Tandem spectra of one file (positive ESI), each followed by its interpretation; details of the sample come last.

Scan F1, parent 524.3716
86.0976|5
104.1078|24 <C5H14NO+>
124.9999|8 <C2H6O4P+>
184.0731|77 <C5H15NO4P+>
258.1102|5
341.3056|10 <C21H41O3+>
447.2877|4 <C23H44O6P+>
506.3618|57 <C26H53NO6P+>
522.6896|5
524.3719|100 <C26H55NO7P+ precursor>
Interpretation: Level 3: LPC 18:0 | C26H54NO7P | [M+H]+. Elutes at 2.4 min.

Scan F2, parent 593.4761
279.2316|3 <C18H31O2+>
391.3565|4 <C26H47O2+>
403.3560|6 <C27H47O2+>
539.4418|3 <C36H59O3+>
557.4572|12 <C36H61O4+>
558.4603|10 <C36H62O4+•>
563.3231|4
575.4665|36 <C36H63O5+>
576.4738|7 <C36H64O5+•>
593.4761|100 <C36H65O6+ precursor>
Interpretation: Ion formula C36H65O6+; adduct and structure open. Likely class: Fatty Acyls. Estimated probability 0.94. Elutes at 2.4 min.

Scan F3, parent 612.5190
279.2315|40 <C18H31O2+>
297.2420|12 <C18H33O3+>
315.2539|13 <C18H35O4+>
391.3584|14 <C26H47O2+>
405.3736|17 <C27H49O2+>
435.3463|19
559.4713|40 <C36H63O4+>
577.4818|100 <C36H65O5+>
595.4925|67 <C36H67O6+>
612.5172|26 <C36H70NO6+ precursor>
Interpretation: C36H70NO6+; most likely C36H66O6 as [M+NH4]+. No structure assigned. Estimated probability 0.86. Elutes at 2.6 min.

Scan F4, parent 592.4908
171.1004|7 <C9H15O3+>
184.0729|6
279.2295|8 <C18H31O2+>
387.3622|8 <C27H47O+>
389.3412|9 <C26H45O2+>
403.3578|16 <C27H47O2+>
521.4344|7 <C36H57O2+>
539.4427|19 <C36H59O3+>
557.4556|98 <C36H61O4+>
575.4668|100 <C36H63O5+>
Interpretation: C36H66NO5+; most likely C36H62O5 as [M+NH4]+. No structure assigned. Estimated probability 0.92. Elutes at 2.7 min.

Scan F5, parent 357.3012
121.1006|15 <C9H13+>
135.1152|15
149.1311|10 <C11H17+>
247.2409|36 <C18H31+>
256.9631|36
265.2519|60 <C18H33O+>
274.9743|10
283.2610|11 <C18H35O2+>
339.2889|60 <C21H39O3+>
357.2990|100 <C21H41O4+ precursor>
Interpretation: C21H40O4, [M+H]+: MG 18:1 or an isomer (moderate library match). (monoacylglycerol). Elutes at 2.8 min.

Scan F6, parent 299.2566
97.1006|20 <C7H13+>
130.9380|46
149.0210|35
186.9998|44
243.0617|29
245.2276|39 <C18H29+>
263.2372|34 <C18H31O+>
281.2464|100 <C18H33O2+>
282.2798|27
299.2584|92 <C18H35O3+ precursor>
Interpretation: C18H35O3+; most likely C18H34O3 as [M+H]+. No structure assigned. Estimated probability 0.94. Elutes at 2.9 min.
Candidates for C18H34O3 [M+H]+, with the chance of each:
  10-Oxooctadecanoic acid, CCCCCCCCC(=O)CCCCCCCCC(=O)O, p=16%
  FA 18:1+1O, CCCCCCCCC1OC1CCCCCCCC(=O)O, p=7%
  9-Oxooctadecanoic acid, CCCCCCCCCC(=O)CCCCCCCC(=O)O, p=4%
  8-oxo-octadecanoic acid, CCCCCCCCCCC(=O)CCCCCCC(=O)O, p=4%
  not listed, p=69%

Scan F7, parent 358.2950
87.0444|17 <C4H7O2+>
212.2382|3 <C14H30N+>
256.9633|6
266.2563|2
274.9760|1
298.2737|17 <C18H36NO2+>
316.2887|1
341.0946|4
341.3032|1
358.2956|100 <C20H40NO4+ precursor>
Interpretation: Ion formula C20H40NO4+; adduct and structure open. Estimated probability 0.99. Elutes at 2.9 min.

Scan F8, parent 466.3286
294.3150|31 <C20H40N+>
312.3257|15 <C20H42NO+>
392.2919|3 <C20H43NO4P+>
423.2887|1 <C21H44O6P+>
448.3189|13 <C23H47NO5P+>
466.3295|100 <C23H49NO6P+ precursor>
Interpretation: C23H49NO6P+; most likely C23H48NO6P as [M+H]+. No structure assigned. Likely class: Glycerophospholipids. Estimated probability 0.98. Elutes at 2.9 min.

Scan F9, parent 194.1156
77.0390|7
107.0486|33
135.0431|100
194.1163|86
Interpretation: Unassigned. Elutes at 3.0 min.

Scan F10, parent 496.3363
104.1069|4 <C5H14NO+>
124.9990|4 <C2H6O4P+>
184.0722|28 <C5H15NO4P+>
313.2680|3
355.3225|8 <C22H43O3+>
443.3881|5
461.3994|8
478.3311|15 <C24H49NO6P+>
479.3934|3
496.3394|100 <C24H51NO7P+ precursor>
Interpretation: Ion formula C24H51NO7P+; adduct and structure open. Likely class: Glycerophospholipids. Estimated probability 1.00. Elutes at 3.0 min.

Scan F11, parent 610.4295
151.0749|40 <C9H11O2+>
175.0754|4 <C11H11O2+>
417.3726|87 <C28H49O2+>
434.3719|4
441.3734|4 <C30H49O2+>
482.3738|12 <C32H50O3+•>
557.3848|25 <C34H53O6+>
593.4056|6 <C34H57O8+>
610.4326|100 <C34H60NO8+ precursor>
Interpretation: C34H60NO8+; most likely C34H56O8 as [M+NH4]+. No structure assigned. Estimated probability 1.00. Elutes at 3.1 min.
Candidates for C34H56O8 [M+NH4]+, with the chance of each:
  Cc1c(OC2OC(C(=O)O)C(O)C(O)C2O)cc2c(c1C)OC(C)(CCCC(C)CCCC(C)CCCC(C)C)CC2 (in silico), p=19%
  not listed, p=81%

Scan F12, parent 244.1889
81.0691|16 <C6H9+>
83.0872|14
121.1006|15 <C9H13+>
131.0828|20
143.0553|13
208.1702|36 <C13H22NO+>
209.1518|34 <C13H21O2+>
226.1795|100 <C13H24NO2+>
227.1649|19 <C13H23O3+>
244.1901|73 <C13H26NO3+ precursor>
Interpretation: C13H26NO3+; most likely C13H25NO3 as [M+H]+. No structure assigned. Estimated probability 0.91. Elutes at 3.1 min.

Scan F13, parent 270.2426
81.0708|12 <C6H9+>
83.0868|7
95.0858|19 <C7H11+>
99.0780|11
109.1001|6 <C8H13+>
175.1473|34 <C13H19+>
193.1562|15
211.1680|25 <C13H23O2+>
228.1947|100 <C13H26NO2+>
270.2423|47 <C16H32NO2+ precursor>
Interpretation: Ion formula C16H32NO2+; adduct and structure open. Estimated probability 0.98. Elutes at 3.1 min.

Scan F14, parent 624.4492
165.0901|43 <C10H13O2+>
431.3880|100 <C29H51O2+>
607.4204|9 <C35H59O8+>
624.4465|56 <C35H62NO8+ precursor>
Interpretation: C35H62NO8+; most likely C35H58O8 as [M+NH4]+. No structure assigned. Likely class: Prenol lipids. Estimated probability 1.00. Elutes at 3.2 min.
Candidates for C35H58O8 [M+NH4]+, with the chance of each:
  Cc1c(C)c2c(c(C)c1OC1OC(C(=O)O)C(O)C(O)C1O)CCC(C)(CCCC(C)CCCC(C)CCCC(C)C)O2 (in silico), p=23%
  not listed, p=77%

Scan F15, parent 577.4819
265.2136|2
391.3591|3 <C26H47O2+>
405.3720|6 <C27H49O2+>
419.3848|4 <C28H51O2+>
435.3471|2 <C27H47O4+>
449.3640|3 <C28H49O4+>
523.4509|3 <C36H59O2+>
541.4610|5 <C36H61O3+>
559.4726|39 <C36H63O4+>
577.4824|100 <C36H65O5+ precursor>
Interpretation: Best ion formula, uncertain: C36H65O5+. Estimated probability 0.56. Elutes at 3.2 min.

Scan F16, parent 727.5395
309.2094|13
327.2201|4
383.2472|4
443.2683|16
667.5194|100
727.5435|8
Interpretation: No confident match or formula. Elutes at 3.2 min.

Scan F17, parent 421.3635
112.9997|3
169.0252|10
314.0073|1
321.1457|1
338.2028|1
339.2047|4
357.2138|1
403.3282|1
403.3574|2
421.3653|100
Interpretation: No confident match or formula. Elutes at 3.3 min.

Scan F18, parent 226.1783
67.0557|21
81.0707|28 <C6H9+>
93.0707|21 <C7H9+>
95.0859|24 <C7H11+>
131.0860|40 <C10H11+>
173.1318|67 <C13H17+>
191.1431|30 <C13H19O+>
208.1697|26 <C13H22NO+>
209.1527|47 <C13H21O2+>
226.1795|100 <C13H24NO2+ precursor>
Interpretation: Ion formula C13H24NO2+; adduct and structure open. Estimated probability 1.00. Elutes at 3.3 min.

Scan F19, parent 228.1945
55.0560|17
67.0555|22
81.0710|18
95.0859|35 <C7H11+>
109.1012|17 <C8H13+>
133.1006|10 <C10H13+>
175.1479|50 <C13H19+>
193.1582|37 <C13H21O+>
211.1691|32 <C13H23O2+>
228.1959|100 <C13H26NO2+ precursor>
Interpretation: Ion formula C13H26NO2+; adduct and structure open. Estimated probability 1.00. Elutes at 3.3 min.

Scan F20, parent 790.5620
184.0718|19 <C5H15NO4P+>
772.5482|22 <C42H79NO9P+>
790.5584|100 <C42H81NO10P+ precursor>
Interpretation: Ion formula C42H81NO10P+; adduct and structure open. Estimated probability 0.90. Elutes at 3.5 min.

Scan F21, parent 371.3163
57.0732|17
101.0590|20 <C5H9O2+>
111.0448|23 <C6H7O2+>
129.0533|100 <C6H9O3+>
147.0645|46 <C6H11O4+>
241.1782|31 <C14H25O3+>
259.1895|33 <C14H27O4+>
354.3424|23
355.0813|13
371.3167|94 <C22H43O4+ precursor>
Interpretation: C22H43O4+; most likely C22H42O4 as [M+H]+. No structure assigned. Estimated probability 0.97. Elutes at 3.7 min.
Candidates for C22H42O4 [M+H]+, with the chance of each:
  Di(2-ethylhexyl) adipate, CCCCC(CC)COC(=O)CCCCC(=O)OCC(CC)CCCC, p=30%
  Dioctyl adipate, CCCCCCCCOC(=O)CCCCC(=O)OCCCCCCCC, p=12%
  bis(6-methylheptyl) hexanedioate, CC(C)CCCCCOC(=O)CCCCC(=O)OCCCCCC(C)C, p=4%
  not listed, p=54%

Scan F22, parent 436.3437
113.1323|4 <C8H17+>
149.0226|48 <C8H5O3+>
167.0312|11
195.1217|5
261.1482|5
279.1606|5 <C16H23O4+>
376.2621|13 <C23H36O4+•>
391.2831|48 <C24H39O4+>
419.3719|32
436.3452|100 <C26H46NO4+ precursor>
Interpretation: C26H46NO4+; most likely C26H42O4 as [M+NH4]+. No structure assigned. Likely class: Benzene and substituted derivatives. Estimated probability 0.90. Elutes at 3.7 min.

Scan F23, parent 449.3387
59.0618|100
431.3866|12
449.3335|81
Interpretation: No confident match or formula. Elutes at 3.7 min.

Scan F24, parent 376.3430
249.2569|5 <C18H33+>
256.9648|5
267.2668|18 <C18H35O+>
341.3062|100 <C21H41O3+>
359.3147|50 <C21H43O4+>
Interpretation: C21H46NO4+; most likely C21H42O4 as [M+NH4]+. No structure assigned. Likely class: Glycerolipids. Estimated probability 1.00. Elutes at 3.7 min.

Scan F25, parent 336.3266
69.0722|4
81.0717|4
83.0853|3 <C6H11+>
95.0864|4 <C7H11+>
123.1169|4 <C9H15+>
161.1300|4
254.2485|4 <C16H32NO+>
301.2881|17 <C22H37+>
319.2986|48 <C22H39O+>
336.3257|100 <C22H42NO+ precursor>
Interpretation: Ion formula C22H42NO+; adduct and structure open. Estimated probability 0.99. Elutes at 3.9 min.

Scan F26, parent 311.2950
57.0719|8
71.0861|8 <C5H11+>
81.0703|5 <C6H9+>
83.0873|4
85.1008|4 <C6H13+>
95.0860|10 <C7H11+>
109.1013|3 <C8H13+>
123.1169|3 <C9H15+>
239.2364|25 <C16H31O+>
311.2944|100 <C20H39O2+ precursor>
Interpretation: Ion formula C20H39O2+; adduct and structure open. Estimated probability 0.99. Elutes at 3.9 min.

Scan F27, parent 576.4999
137.1322|4 <C10H17+>
279.2318|74 <C18H31O2+>
447.3469|6 <C28H47O4+>
523.4493|8 <C36H59O2+>
541.4623|14 <C36H61O3+>
559.4730|100 <C36H63O4+>
576.4983|76 <C36H66NO4+ precursor>
Interpretation: C36H66NO4+; most likely C36H62O4 as [M+NH4]+. No structure assigned. Likely class: Fatty Acyls. Estimated probability 0.98. Elutes at 4.0 min.

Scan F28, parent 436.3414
113.1319|7 <C8H17+>
149.0226|84 <C8H5O3+>
167.0331|17 <C8H7O4+>
261.1485|9
279.1582|12 <C16H23O4+>
391.2846|64 <C24H39O4+>
436.3445|100 <C26H46NO4+ precursor>
Interpretation: C26H46NO4+; most likely C26H42O4 as [M+NH4]+. No structure assigned. Estimated probability 0.94. Elutes at 4.1 min.

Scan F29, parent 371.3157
71.0854|6 <C5H11+>
83.0492|4 <C5H7O+>
101.0595|17 <C5H9O2+>
111.0435|21 <C6H7O2+>
129.0542|100 <C6H9O3+>
147.0642|26 <C6H11O4+>
241.1799|15 <C14H25O3+>
259.1909|23 <C14H27O4+>
371.3163|34 <C22H43O4+ precursor>
Interpretation: Ion formula C22H43O4+; adduct and structure open. Likely class: Fatty Acyls. Estimated probability 1.00. Elutes at 4.2 min.

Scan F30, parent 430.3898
98.0956|1 <C6H12N+>
156.1371|4 <C9H18NO+>
165.0894|1
174.1481|15 <C9H20NO2+>
297.2785|12 <C19H37O2+>
311.2940|5 <C20H39O2+>
412.3776|2 <C25H50NO3+>
430.3893|100 <C25H52NO4+ precursor>
Interpretation: C25H52NO4+; most likely C25H51NO4 as [M+H]+. No structure assigned. Estimated probability 0.97. Elutes at 4.3 min.
Candidates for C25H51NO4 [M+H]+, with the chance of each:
  CCCCCCCCCCCCCCCC(=O)OC(C)CN(CC(C)O)CC(C)O (in silico), p=17%
  not listed, p=83%

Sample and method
Run type: pooled QC
Method: QTOF positive mode
Dataset: Metabolomics Workbench ST000685 - GNPS - Lipidomics analysis for human liver cell lines
